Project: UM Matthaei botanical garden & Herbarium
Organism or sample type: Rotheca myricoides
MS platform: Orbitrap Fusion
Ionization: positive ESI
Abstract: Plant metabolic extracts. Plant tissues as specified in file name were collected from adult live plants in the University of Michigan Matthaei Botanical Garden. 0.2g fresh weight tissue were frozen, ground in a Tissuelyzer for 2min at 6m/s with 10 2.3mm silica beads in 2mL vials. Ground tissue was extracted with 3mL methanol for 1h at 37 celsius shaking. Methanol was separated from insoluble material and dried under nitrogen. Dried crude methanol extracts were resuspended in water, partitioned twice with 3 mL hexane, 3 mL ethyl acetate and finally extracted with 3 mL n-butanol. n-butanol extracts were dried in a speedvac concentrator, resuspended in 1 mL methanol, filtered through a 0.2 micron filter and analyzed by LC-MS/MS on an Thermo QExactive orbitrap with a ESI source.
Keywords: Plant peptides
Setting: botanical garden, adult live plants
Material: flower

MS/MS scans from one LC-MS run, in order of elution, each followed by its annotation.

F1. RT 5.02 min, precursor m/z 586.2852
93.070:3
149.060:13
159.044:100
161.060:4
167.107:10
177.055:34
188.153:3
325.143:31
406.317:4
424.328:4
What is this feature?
Peaks explained: 177.055 C10H9O3+, 167.107 C10H15O2+, 159.044 C10H7O2+, 149.060 C9H9O2+. Ion C28H44NO12+, likely [M+NH4]+ of C28H40O12; structure open. Confidence 0.97.

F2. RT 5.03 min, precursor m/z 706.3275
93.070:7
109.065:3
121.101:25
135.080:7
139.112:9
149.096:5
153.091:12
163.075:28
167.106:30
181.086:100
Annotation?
Fragment formulas: 181.086 C10H13O3+, 167.106 C10H15O2+. Ion C32H52NO16+, likely [M+NH4]+ of C32H48O16; structure open. Class: Prenol lipids. Confidence 0.99.

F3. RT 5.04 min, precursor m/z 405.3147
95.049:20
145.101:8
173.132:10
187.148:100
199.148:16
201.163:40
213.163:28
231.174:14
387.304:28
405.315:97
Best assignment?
Fragment formulas: 213.163 C16H21+, 201.163 C15H21+, 187.148 C14H19+. The ion is C29H41O+. Confidence 1.00.

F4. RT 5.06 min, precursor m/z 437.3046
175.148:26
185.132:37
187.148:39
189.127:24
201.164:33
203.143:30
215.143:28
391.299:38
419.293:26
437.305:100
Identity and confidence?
Main product ions: 391.299 C28H39O+, 215.143 C15H19O+, 203.143 C14H19O+, 201.164 C15H21+, 187.148 C14H19+, 185.132 C14H17+. The ion is C29H41O3+. Confidence 0.99.

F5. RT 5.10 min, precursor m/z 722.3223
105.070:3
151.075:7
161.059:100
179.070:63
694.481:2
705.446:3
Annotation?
Peaks explained: 179.070 C10H11O3+, 161.059 C10H9O2+, 151.075 C9H11O2+. Ion C32H52NO17+, likely [M+NH4]+ of C32H48O17; structure open. Class: Prenol lipids. Confidence 0.98.

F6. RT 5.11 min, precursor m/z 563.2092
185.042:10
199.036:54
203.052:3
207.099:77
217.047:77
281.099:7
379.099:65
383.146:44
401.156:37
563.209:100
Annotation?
Ion C26H36NaO12+, likely [M+Na]+ of C26H36O12; structure open. Class: Prenol lipids. Confidence 0.99.
Chance of each structure for C26H36O12 [M+Na]+: C=CC1C(OC2OC(CO)C(O)C(O)C2O)OC=C2C(=O)OC(OC(=O)C(C)=CCCC(C)=CCO)CC21 (18%); CC(=CCO)CCC=C(C)C(=O)OCC1=CCC2(O)C(C=O)=COC(OC3OC(CO)C(O)C(O)C3O)C12 (in silico) (12%); Menthiafolin, C=CC1C(OC2OC(CO)C(O)C(O)C2O)OC=C2C(=O)OC(OC(=O)C(C)=CCCC(C)(O)C=C)CC21 (4%); none of these (66%)

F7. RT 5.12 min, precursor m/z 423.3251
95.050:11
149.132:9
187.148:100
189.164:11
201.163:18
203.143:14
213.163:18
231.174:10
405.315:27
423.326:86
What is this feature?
Main product ions: 405.315 C29H41O+, 187.148 C14H19+. The ion is C29H43O2+. Confidence 1.00.

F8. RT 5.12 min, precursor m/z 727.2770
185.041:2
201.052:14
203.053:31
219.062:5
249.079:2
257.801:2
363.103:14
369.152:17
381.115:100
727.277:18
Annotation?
Peaks explained: 381.115 C16H22NaO9+, 369.152 C16H26NaO8+, 219.062 C10H12NaO4+, 203.053 C6H12NaO6+, 201.052 C10H10NaO3+. Ion C32H48NaO17+, likely [M+Na]+ of C32H48O17; structure open. Class: Prenol lipids. Confidence 0.97.

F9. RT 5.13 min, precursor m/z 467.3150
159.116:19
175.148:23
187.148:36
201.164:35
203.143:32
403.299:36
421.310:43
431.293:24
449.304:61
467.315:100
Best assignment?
Peaks explained: 449.304 C30H41O3+, 403.299 C29H39O+, 187.148 C14H19+. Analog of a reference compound (C=C(C)C1CCC2(C(=O)O)CCC3(C)C(CCC4C5(C)CCC(=O)C(C)(C)C5C(O)CC43C)C12); mass difference -4.0313, -H4. Formula C30H42O4, [M+H]+. The formula is firmer than the structure.

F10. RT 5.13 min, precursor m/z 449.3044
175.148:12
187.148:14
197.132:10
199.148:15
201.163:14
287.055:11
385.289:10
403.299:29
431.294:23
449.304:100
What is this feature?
Assigned ions: 431.294 C30H39O2+, 403.299 C29H39O+, 199.148 C15H19+. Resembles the [M+H]+ spectrum of Dysolenticin B (CC(C)=CC1C=C(C2CCC3(C)C4=CCC5C(C)(C)C(=O)CCC5(C)C4CCC23C)C(=O)O1, m/z 451.3207); the precursor differs by -H2. Formula C30H40O3, [M+H]+. The link is tentative. Co-elutes with F9, which gives this ion as a fragment: possibly formed in the source.

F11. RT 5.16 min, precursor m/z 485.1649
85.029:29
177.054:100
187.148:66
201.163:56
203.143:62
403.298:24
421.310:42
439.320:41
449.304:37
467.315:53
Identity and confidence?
Fragments: 187.148 C14H19+, 177.054 C10H9O3+. The ion is C22H29O12+. Confidence 0.97.
Chance of each structure for C22H28O12 [M+H]+: Cc1cc(=O)oc2cc(OC3OC(CO)C(O)C(O)C3OC3OC(C)C(O)C(O)C3O)ccc12 (6%); Cc1cc(=O)oc2cc(OC3OC(CO)C(OC4OC(C)C(O)C(O)C4O)C(O)C3O)ccc12 (4%); Cc1cc(=O)oc2cc(OC3OC(COC4OC(C)C(O)C(O)C4O)C(O)C(O)C3O)ccc12 (4%); none of these (86%)

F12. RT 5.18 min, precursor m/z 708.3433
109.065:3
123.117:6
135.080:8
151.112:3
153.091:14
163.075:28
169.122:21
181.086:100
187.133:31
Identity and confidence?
Fragments: 187.133 C10H19O3+, 181.086 C10H13O3+, 163.075 C10H11O2+. Ion C32H54NO16+, likely [M+NH4]+ of C32H50O16; structure open. Confidence 0.98.

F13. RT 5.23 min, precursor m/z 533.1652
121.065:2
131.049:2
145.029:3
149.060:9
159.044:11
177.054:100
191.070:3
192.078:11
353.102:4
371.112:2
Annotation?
Fragments: 177.054 C10H9O3+, 159.044 C10H7O2+, 149.060 C9H9O2+. Ion C26H29O12+, likely [M+H]+ of C26H28O12; structure open. Class: Cinnamic acids and derivatives. Confidence 0.93.

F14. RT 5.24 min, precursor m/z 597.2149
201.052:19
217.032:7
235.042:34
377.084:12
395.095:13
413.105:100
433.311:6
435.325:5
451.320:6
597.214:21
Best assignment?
Fragment formulas: 413.105 C16H22NaO11+, 235.042 C6H12NaO8+, 201.052 C10H10NaO3+. Ion C26H38NaO14+, likely [M+Na]+ of C26H38O14; structure open. Confidence 0.90.

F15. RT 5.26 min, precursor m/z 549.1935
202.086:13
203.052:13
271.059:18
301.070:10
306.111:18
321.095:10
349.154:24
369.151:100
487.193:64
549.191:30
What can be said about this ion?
Fragment formulas: 487.193 C24H32NaO9+, 369.151 C16H26NaO8+, 271.059 C15H11O5+, 203.052 C6H12NaO6+. Ion C25H34NaO12+, likely [M+Na]+ of C25H34O12; structure open. Confidence 0.96.

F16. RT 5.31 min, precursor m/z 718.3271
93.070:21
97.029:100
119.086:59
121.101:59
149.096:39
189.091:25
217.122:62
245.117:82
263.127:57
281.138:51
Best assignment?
Peaks explained: 263.127 C15H19O4+, 245.117 C15H17O3+, 217.122 C14H17O2+, 121.101 C9H13+, 119.086 C9H11+, 97.029 C5H5O2+. Ion C33H52NO16+, likely [M+NH4]+ of C33H48O16; structure open. Confidence 0.98.

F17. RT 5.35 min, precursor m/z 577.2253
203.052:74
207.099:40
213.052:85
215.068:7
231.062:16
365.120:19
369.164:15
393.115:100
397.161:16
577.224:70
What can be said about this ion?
Ion C27H38NaO12+, likely [M+Na]+ of C27H38O12; structure open. Class: Prenol lipids. Confidence 0.96.

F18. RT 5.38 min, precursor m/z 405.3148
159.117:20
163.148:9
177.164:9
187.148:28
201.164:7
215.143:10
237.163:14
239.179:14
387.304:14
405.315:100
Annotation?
Peaks explained: 237.163 C18H21+, 187.148 C14H19+, 159.117 C12H15+. The ion is C29H41O+. Confidence 0.92.

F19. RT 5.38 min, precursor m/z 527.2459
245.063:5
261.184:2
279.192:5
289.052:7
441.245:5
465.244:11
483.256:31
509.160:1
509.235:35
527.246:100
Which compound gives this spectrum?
Fragments: 509.235 C24H38NaO10+, 483.256 C23H40NaO9+, 465.244 C23H38NaO8+, 441.245 C21H38NaO8+, 289.052 C9H14NaO9+, 279.192 C15H28NaO3+. Ion C24H40NaO11+, likely [M+Na]+ of C24H40O11; structure open. Confidence 0.74.

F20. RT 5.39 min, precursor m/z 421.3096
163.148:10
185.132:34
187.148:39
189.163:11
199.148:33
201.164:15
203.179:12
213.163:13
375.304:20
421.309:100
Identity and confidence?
Fragment formulas: 187.148 C14H19+, 185.132 C14H17+. The ion is C29H41O2+. Confidence 1.00.

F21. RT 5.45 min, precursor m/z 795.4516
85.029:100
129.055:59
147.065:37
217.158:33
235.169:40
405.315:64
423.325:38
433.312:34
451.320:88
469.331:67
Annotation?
Assigned ions: 469.331 C30H45O4+, 451.320 C30H43O3+, 85.029 C4H5O2+. Ion C42H67O14+, likely [M+H]+ of C42H66O14; structure open. Confidence 0.91.

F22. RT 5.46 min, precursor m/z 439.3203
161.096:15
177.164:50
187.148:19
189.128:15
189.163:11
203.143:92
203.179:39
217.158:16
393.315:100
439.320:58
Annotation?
Fragment formulas: 393.315 C28H41O+, 217.158 C15H21O+, 203.179 C15H23+, 203.143 C14H19O+, 187.148 C14H19+, 177.164 C13H21+. The ion is C29H43O3+. Confidence 1.00.

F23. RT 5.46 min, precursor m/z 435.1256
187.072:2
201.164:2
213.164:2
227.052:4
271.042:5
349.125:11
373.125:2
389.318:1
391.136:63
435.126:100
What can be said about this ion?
Ion C19H24NaO10+, likely [M+Na]+ of C19H24O10; structure open. Confidence 0.98.
Chance of each structure for C19H24O10 [M+Na]+: C=CCc1ccc(OC2OC(COC(=O)CC(=O)O)C(O)C(O)C2O)c(OC)c1 (45%); none of these (55%)

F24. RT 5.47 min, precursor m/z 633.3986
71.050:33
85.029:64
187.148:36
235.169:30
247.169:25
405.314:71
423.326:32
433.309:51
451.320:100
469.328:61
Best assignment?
Fragment formulas: 451.320 C30H43O3+, 405.314 C29H41O+. Level 3: related to the [M+H]+ ion of 3-(Hexopyranosyloxy)-2,6,23-trihydroxyolean-12-en-28-oic acid, CC1(C)CCC2(C(=O)O)CCC3(C)C(=CCC4C5(C)CC(O)C(OC6OC(CO)C(O)C(O)C6O)C(C)(CO)C5C(O)CC43C)C2C1, with -H2O2 (-34.0055 Da). Ion C36H57O9+, neutral C36H56O9. The formula is firmer than the structure.

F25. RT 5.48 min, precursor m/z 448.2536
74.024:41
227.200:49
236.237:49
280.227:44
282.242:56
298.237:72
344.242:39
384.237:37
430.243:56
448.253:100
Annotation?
Assigned ions: 430.243 C21H36NO8+, 298.237 C17H32NO3+, 282.242 C17H32NO2+, 280.227 C17H30NO2+, 236.237 C16H30N+, 227.200 C14H27O2+. Ion C21H38NO9+, likely [M+H]+ of C21H37NO9; structure open. Class: Carboxylic acids and derivatives. Confidence 0.96.

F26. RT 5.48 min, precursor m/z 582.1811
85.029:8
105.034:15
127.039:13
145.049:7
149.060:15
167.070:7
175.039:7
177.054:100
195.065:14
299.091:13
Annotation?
Ion C26H32NO14+, likely [M+NH4]+ of C26H28O14; structure open. Confidence 0.99.

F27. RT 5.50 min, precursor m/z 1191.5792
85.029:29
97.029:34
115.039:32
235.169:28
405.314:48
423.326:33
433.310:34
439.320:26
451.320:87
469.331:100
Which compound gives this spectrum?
Fragments: 469.331 C30H45O4+, 451.320 C30H43O3+, 405.314 C29H41O+. The ion is C57H91O26+. Class: Prenol lipids. Confidence 1.00.

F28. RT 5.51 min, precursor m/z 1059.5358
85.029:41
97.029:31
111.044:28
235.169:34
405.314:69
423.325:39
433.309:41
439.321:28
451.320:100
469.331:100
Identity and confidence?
Main product ions: 469.331 C30H45O4+, 451.320 C30H43O3+. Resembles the [M+H-H2O]+ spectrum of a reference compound (CC1OC(OC2C(O)COC(OC3C(C)OC(OC4C(OC(=O)C56CCC(C)(C)CC5C5=CCC7C8(C)CC(O)C(O)C(C)(CO)C8C(O)CC7(C)C5(C)CC6)OCC(O)C4O)C(O)C3O)C2O)C(O)C(O)C1O, m/z 1043.5421); the precursor differs by +O. That gives C52H83O22+. Reads as an extra oxygen (hydroxylated or oxidized form). Treat the relationship as a lead only.

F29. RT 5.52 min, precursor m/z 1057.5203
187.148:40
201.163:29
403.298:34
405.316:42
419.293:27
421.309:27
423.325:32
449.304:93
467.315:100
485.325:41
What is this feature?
Assigned ions: 467.315 C30H43O4+, 449.304 C30H41O3+, 405.316 C29H41O+. The ion is C52H81O22+. Confidence 0.98.

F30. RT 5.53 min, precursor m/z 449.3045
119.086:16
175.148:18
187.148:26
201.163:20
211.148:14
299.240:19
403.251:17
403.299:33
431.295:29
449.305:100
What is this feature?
Fragments: 431.295 C30H39O2+, 403.299 C29H39O+, 201.163 C15H21+, 187.148 C14H19+, 175.148 C13H19+, 119.086 C9H11+. The ion is C30H41O3+. Confidence 1.00.
